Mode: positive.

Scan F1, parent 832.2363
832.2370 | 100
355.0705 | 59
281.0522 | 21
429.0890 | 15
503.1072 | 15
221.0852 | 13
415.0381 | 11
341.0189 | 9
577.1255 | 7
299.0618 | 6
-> No annotation. Elutes at 544 s.

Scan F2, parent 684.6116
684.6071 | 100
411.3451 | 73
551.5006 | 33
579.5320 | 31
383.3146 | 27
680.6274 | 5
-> triacylglycerol; TG 38:0; C41H78O6; [M+NH4]+. Sum composition; the individual chains are not resolved. Elutes at 556 s.
Fragment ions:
  383.3146: C23H43O4+
  411.3451: C25H47O4+

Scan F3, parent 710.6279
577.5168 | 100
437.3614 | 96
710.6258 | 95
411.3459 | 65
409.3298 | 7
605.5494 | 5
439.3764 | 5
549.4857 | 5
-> Lipid: TG 40:1 (C43H80O6, [M+NH4]+). Elutes at 556 s.
Fragment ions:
  409.3298: C25H45O4+
  411.3459: C25H47O4+
  437.3614: C27H49O4+
  439.3764: C27H51O4+
  549.4857: C35H65O4+
  577.5168: C37H69O4+
  605.5494: C39H73O4+
  710.6258: precursor

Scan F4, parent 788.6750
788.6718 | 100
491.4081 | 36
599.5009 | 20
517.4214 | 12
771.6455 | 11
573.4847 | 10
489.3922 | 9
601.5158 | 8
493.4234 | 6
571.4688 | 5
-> triacylglycerol; TG 46:4; C49H86O6; [M+NH4]+. Elutes at 567 s.
Fragment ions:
  489.3922: C31H53O4+
  491.4081: C31H55O4+
  493.4234: C31H57O4+
  599.5009: C39H67O4+
  788.6718: precursor

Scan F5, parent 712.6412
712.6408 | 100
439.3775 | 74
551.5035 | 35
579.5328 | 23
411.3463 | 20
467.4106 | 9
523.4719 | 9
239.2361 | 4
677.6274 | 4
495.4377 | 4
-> Lipid: TG 40:0 (C43H82O6, [M+NH4]+). Elutes at 574 s.
Fragment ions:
  239.2361: C16H31O+
  411.3463: C25H47O4+
  439.3775: C27H51O4+
  467.4106: C29H55O4+
  523.4719: C33H63O4+
  551.5035: C35H67O4+
  579.5328: C37H71O4+
  712.6408: precursor

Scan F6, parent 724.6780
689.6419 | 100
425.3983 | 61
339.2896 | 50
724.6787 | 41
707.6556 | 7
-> Lipid: DG 18:1_24:0 (C45H86O5, [M+NH4]+). Elutes at 580 s.
Fragment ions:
  339.2896: C21H39O3+
  425.3983: C27H53O3+
  689.6419: C45H85O4+ (H2O + NH3 lost)
  707.6556: C45H87O5+ (NH3 lost)
  724.6787: precursor

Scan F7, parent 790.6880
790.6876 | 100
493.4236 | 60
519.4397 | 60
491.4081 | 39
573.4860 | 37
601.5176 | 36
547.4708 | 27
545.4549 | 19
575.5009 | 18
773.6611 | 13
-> Level 3: TG 46:3 | C49H88O6 | [M+NH4]+. Sum composition; the individual chains are not resolved. Elutes at 581 s.
Fragment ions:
  491.4081: C31H55O4+
  493.4236: C31H57O4+
  519.4397: C33H59O4+
  545.4549: C35H61O4+
  547.4708: C35H63O4+
  573.4860: C37H65O4+
  575.5009: C37H67O4+
  601.5176: C39H69O4+
  790.6876: precursor

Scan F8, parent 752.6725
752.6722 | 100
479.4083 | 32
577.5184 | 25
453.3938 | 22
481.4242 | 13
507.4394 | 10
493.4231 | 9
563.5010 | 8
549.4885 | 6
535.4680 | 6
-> triacylglycerol; TG 43:1; C46H86O6; [M+NH4]+. Sum composition; the individual chains are not resolved. Elutes at 583 s.
Fragment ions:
  453.3938: C28H53O4+
  479.4083: C30H55O4+
  481.4242: C30H57O4+
  493.4231: C31H57O4+
  507.4394: C32H59O4+
  549.4885: C35H65O4+
  563.5010: C36H67O4+
  577.5184: C37H69O4+
  752.6722: precursor

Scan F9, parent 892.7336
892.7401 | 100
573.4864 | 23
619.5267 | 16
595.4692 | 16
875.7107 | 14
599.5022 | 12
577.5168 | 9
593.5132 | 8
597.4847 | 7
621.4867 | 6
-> [M+NH4]+ of TG 54:8, C57H94O6 (rule-based lipid annotation). Only the total of carbons and double bonds is known. Elutes at 587 s.
Fragment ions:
  573.4864: C37H65O4+
  577.5168: C37H69O4+
  593.5132: C37H69O5+
  599.5022: C39H67O4+
  621.4867: C41H65O4+
  875.7107: C57H95O6+ (NH3 lost)
  892.7401: precursor

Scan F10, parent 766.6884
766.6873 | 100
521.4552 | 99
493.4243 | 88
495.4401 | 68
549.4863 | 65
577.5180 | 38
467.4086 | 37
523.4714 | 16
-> [M+NH4]+ of TG 44:1, C47H88O6 (rule-based lipid annotation). Elutes at 591 s.
Fragment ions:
  467.4086: C29H55O4+
  493.4243: C31H57O4+
  495.4401: C31H59O4+
  521.4552: C33H61O4+
  523.4714: C33H63O4+
  549.4863: C35H65O4+
  577.5180: C37H69O4+
  766.6873: precursor

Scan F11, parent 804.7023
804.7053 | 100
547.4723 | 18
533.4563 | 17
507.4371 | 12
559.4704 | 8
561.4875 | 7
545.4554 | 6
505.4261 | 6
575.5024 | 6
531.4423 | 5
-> triacylglycerol; TG 47:3; C50H90O6; [M+NH4]+. Only the total of carbons and double bonds is known. Elutes at 591 s.
Fragment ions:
  505.4261: C32H57O4+
  531.4423: C34H59O4+
  533.4563: C34H61O4+
  545.4554: C35H61O4+
  547.4723: C35H63O4+
  559.4704: C36H63O4+
  561.4875: C36H65O4+
  575.5024: C37H67O4+
  804.7053: precursor

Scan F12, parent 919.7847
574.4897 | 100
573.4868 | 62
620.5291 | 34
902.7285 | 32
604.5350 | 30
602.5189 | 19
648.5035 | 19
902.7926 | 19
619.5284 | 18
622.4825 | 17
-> Not annotated. Elutes at 597 s.

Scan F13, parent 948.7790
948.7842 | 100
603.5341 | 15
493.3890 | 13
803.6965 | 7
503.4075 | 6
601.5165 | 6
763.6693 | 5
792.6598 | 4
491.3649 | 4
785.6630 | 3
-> Unknown. Elutes at 599 s.

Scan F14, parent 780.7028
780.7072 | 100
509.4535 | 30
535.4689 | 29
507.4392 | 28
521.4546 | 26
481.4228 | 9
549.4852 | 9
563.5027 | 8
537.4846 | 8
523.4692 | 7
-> triacylglycerol; TG 45:1; C48H90O6; [M+NH4]+. Elutes at 601 s.
Fragment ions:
  507.4392: C32H59O4+
  521.4546: C33H61O4+
  563.5027: C36H67O4+
  780.7072: precursor

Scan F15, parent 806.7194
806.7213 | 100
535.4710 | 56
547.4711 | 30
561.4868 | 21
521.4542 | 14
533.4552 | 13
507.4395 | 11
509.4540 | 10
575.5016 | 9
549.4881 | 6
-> triacylglycerol; TG 47:2; C50H92O6; [M+NH4]+. Sum composition; the individual chains are not resolved. Elutes at 601 s.
Fragment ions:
  507.4395: C32H59O4+
  521.4542: C33H61O4+
  533.4552: C34H61O4+
  535.4710: C34H63O4+
  547.4711: C35H63O4+
  549.4881: C35H65O4+
  561.4868: C36H65O4+
  575.5016: C37H67O4+
  806.7213: precursor

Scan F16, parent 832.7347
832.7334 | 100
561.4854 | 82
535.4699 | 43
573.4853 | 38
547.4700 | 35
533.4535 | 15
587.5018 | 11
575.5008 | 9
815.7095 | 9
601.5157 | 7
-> Lipid: TG 49:3 (C52H94O6, [M+NH4]+). Sum composition; the individual chains are not resolved. Elutes at 604 s.
Fragment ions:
  535.4699: C34H63O4+
  547.4700: C35H63O4+
  561.4854: C36H65O4+
  573.4853: C37H65O4+
  575.5008: C37H67O4+
  587.5018: C38H67O4+
  815.7095: C52H95O6+ (NH3 lost)
  832.7334: precursor

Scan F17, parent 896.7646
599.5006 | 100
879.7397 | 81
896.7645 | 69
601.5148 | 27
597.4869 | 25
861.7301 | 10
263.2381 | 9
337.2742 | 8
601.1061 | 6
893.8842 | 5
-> triacylglycerol; TG 54:6; C57H98O6; [M+NH4]+. Elutes at 604 s.
Fragment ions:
  263.2381: C18H31O+
  337.2742: C21H37O3+
  597.4869: C39H65O4+
  861.7301: C57H97O5+ (H2O + NH3 lost)
  879.7397: C57H99O6+ (NH3 lost)
  896.7645: precursor

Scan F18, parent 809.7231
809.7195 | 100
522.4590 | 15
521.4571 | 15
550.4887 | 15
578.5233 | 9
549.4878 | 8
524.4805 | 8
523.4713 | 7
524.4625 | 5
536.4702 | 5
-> No confident match or formula. Elutes at 609 s.

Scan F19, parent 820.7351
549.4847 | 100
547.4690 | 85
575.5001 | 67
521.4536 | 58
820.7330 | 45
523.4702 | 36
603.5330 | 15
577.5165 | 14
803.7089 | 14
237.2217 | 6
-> Level 3: TG 48:2 | C51H94O6 | [M+NH4]+. Only the total of carbons and double bonds is known. Elutes at 609 s.
Fragment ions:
  237.2217: C16H29O+
  523.4702: C33H63O4+
  577.5165: C37H69O4+
  603.5330: C39H71O4+
  803.7089: C51H95O6+ (NH3 lost)
  820.7330: precursor

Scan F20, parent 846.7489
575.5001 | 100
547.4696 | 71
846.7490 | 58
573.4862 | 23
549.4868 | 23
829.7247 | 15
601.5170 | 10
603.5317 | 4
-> [M+NH4]+ of TG 50:3, C53H96O6 (rule-based lipid annotation). Elutes at 609 s.
Fragment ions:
  547.4696: C35H63O4+
  549.4868: C35H65O4+
  573.4862: C37H65O4+
  601.5170: C39H69O4+
  829.7247: C53H97O6+ (NH3 lost)
  846.7490: precursor

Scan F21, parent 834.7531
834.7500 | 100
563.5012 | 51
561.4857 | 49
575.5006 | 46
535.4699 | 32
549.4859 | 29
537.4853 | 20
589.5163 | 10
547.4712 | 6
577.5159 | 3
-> triacylglycerol; TG 49:2; C52H96O6; [M+NH4]+. Only the total of carbons and double bonds is known. Elutes at 617 s.
Fragment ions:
  535.4699: C34H63O4+
  547.4712: C35H63O4+
  549.4859: C35H65O4+
  561.4857: C36H65O4+
  563.5012: C36H67O4+
  834.7500: precursor

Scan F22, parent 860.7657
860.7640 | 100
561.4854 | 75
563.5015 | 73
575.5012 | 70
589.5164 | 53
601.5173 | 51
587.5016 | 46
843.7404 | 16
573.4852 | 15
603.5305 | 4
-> triacylglycerol; TG 51:3; C54H98O6; [M+NH4]+. Elutes at 619 s.
Fragment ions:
  561.4854: C36H65O4+
  563.5015: C36H67O4+
  573.4852: C37H65O4+
  575.5012: C37H67O4+
  587.5016: C38H67O4+
  589.5164: C38H69O4+
  601.5173: C39H69O4+
  843.7404: C54H99O6+ (NH3 lost)
  860.7640: precursor

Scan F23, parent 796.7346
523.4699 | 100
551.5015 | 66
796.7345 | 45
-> Lipid: TG 46:0 (C49H94O6, [M+NH4]+). Only the total of carbons and double bonds is known. Elutes at 621 s.
Fragment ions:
  523.4699: C33H63O4+
  551.5015: C35H67O4+
  796.7345: precursor

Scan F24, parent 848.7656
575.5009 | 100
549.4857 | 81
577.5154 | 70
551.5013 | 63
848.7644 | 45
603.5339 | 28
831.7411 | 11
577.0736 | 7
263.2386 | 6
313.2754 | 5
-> [M+NH4]+ of TG 50:2, C53H98O6 (rule-based lipid annotation). Elutes at 625 s.
Fragment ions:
  263.2386: C18H31O+
  313.2754: C19H37O3+
  549.4857: C35H65O4+
  551.5013: C35H67O4+
  575.5009: C37H67O4+
  603.5339: C39H71O4+
  831.7411: C53H99O6+ (NH3 lost)
  848.7644: precursor

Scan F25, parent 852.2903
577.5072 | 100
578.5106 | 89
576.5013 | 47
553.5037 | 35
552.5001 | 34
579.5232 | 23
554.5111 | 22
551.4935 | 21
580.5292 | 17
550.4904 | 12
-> No annotation. Elutes at 627 s.

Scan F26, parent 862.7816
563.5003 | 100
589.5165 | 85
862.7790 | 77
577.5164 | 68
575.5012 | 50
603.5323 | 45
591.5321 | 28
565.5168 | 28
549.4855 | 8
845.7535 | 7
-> Lipid: TG 51:2 (C54H100O6, [M+NH4]+). Elutes at 632 s.
Fragment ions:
  549.4855: C35H65O4+
  565.5168: C36H69O4+
  575.5012: C37H67O4+
  577.5164: C37H69O4+
  589.5165: C38H69O4+
  591.5321: C38H71O4+
  603.5323: C39H71O4+
  862.7790: precursor

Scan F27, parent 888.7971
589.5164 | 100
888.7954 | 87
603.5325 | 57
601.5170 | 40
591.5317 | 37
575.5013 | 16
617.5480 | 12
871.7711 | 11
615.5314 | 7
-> [M+NH4]+ of TG 53:3, C56H102O6 (rule-based lipid annotation). Only the total of carbons and double bonds is known. Elutes at 632 s.
Fragment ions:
  575.5013: C37H67O4+
  601.5170: C39H69O4+
  603.5325: C39H71O4+
  617.5480: C40H73O4+
  871.7711: C56H103O6+ (NH3 lost)
  888.7954: precursor

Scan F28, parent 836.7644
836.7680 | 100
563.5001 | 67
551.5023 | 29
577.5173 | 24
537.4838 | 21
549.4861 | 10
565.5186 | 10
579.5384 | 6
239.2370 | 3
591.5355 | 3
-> Level 3: TG 49:1 | C52H98O6 | [M+NH4]+. Elutes at 635 s.
Fragment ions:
  239.2370: C16H31O+
  549.4861: C35H65O4+
  551.5023: C35H67O4+
  565.5186: C36H69O4+
  577.5173: C37H69O4+
  579.5384: C37H71O4+
  591.5355: C38H71O4+
  836.7680: precursor

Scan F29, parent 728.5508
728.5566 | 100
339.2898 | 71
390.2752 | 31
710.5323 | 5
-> Ion C41H79NO7P+, likely [M+H]+ of C41H78NO7P; structure open. Class: Glycerophospholipids. Elutes at 637 s.
Fragment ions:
  339.2898: C21H39O3+
  390.2752: C20H41NO4P+
  728.5566: precursor

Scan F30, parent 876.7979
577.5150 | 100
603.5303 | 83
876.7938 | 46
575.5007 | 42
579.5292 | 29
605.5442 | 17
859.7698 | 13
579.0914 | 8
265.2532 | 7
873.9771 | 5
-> [M+NH4]+ of TG 52:2, C55H102O6 (rule-based lipid annotation). Elutes at 640 s.
Fragment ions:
  265.2532: C18H33O+
  876.7938: precursor

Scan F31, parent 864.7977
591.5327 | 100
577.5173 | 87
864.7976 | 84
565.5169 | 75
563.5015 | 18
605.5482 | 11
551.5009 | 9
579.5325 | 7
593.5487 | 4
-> Lipid: TG 51:1 (C54H102O6, [M+NH4]+). Elutes at 644 s.
Fragment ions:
  551.5009: C35H67O4+
  563.5015: C36H67O4+
  565.5169: C36H69O4+
  577.5173: C37H69O4+
  579.5325: C37H71O4+
  591.5327: C38H71O4+
  593.5487: C38H73O4+
  605.5482: C39H73O4+
  864.7976: precursor

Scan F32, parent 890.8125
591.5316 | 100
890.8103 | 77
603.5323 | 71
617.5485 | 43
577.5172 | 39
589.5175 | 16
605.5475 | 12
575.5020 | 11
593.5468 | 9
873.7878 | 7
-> triacylglycerol; TG 53:2; C56H104O6; [M+NH4]+. Only the total of carbons and double bonds is known. Elutes at 645 s.
Fragment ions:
  575.5020: C37H67O4+
  577.5172: C37H69O4+
  589.5175: C38H69O4+
  603.5323: C39H71O4+
  617.5485: C40H73O4+
  873.7878: C56H105O6+ (NH3 lost)
  890.8103: precursor

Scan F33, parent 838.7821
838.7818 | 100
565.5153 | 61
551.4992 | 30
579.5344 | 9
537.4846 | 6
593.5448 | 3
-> Lipid: TG 49:0 (C52H100O6, [M+NH4]+). Only the total of carbons and double bonds is known. Elutes at 647 s.
Fragment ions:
  579.5344: C37H71O4+
  838.7818: precursor

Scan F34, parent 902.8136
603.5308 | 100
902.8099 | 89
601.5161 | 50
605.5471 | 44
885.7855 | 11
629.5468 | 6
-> Level 3: TG 54:3 | C57H104O6 | [M+NH4]+. Sum composition; the individual chains are not resolved. Elutes at 647 s.

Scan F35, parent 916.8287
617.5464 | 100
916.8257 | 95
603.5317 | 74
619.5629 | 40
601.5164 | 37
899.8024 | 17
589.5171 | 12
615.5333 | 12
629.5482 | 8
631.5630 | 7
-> triacylglycerol; TG 55:3; C58H106O6; [M+NH4]+. Elutes at 647 s.
Fragment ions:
  589.5171: C38H69O4+
  601.5164: C39H69O4+
  615.5333: C40H71O4+
  629.5482: C41H73O4+
  899.8024: C58H107O6+ (NH3 lost)
  916.8257: precursor

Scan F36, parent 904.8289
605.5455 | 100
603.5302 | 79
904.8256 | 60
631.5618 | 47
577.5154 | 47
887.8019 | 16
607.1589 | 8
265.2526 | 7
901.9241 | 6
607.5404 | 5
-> triacylglycerol; TG 54:2; C57H106O6; [M+NH4]+. Only the total of carbons and double bonds is known. Elutes at 651 s.
Fragment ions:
  265.2526: C18H33O+
  904.8256: precursor

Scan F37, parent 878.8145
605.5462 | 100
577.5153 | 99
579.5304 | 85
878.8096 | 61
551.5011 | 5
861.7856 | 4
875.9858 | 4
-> [M+NH4]+ of TG 52:1, C55H104O6 (rule-based lipid annotation). Only the total of carbons and double bonds is known. Elutes at 653 s.
Fragment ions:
  551.5011: C35H67O4+
  878.8096: precursor

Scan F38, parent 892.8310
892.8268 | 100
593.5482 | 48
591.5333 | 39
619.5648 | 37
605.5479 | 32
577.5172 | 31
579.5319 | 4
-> [M+NH4]+ of TG 53:1, C56H106O6 (rule-based lipid annotation). Elutes at 660 s.
Fragment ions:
  577.5172: C37H69O4+
  591.5333: C38H71O4+
  593.5482: C38H73O4+
  605.5479: C39H73O4+
  619.5648: C40H75O4+
  892.8268: precursor

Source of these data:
Run details: method: positive ion mode; run type: pooled QC
Dataset: Metabolomics Workbench ST000667 - GNPS - Diabetic Microvascular Plasma/Tissue Comparison
Tags: Metabolomics Workbench, ST000667, MS analysis
Repository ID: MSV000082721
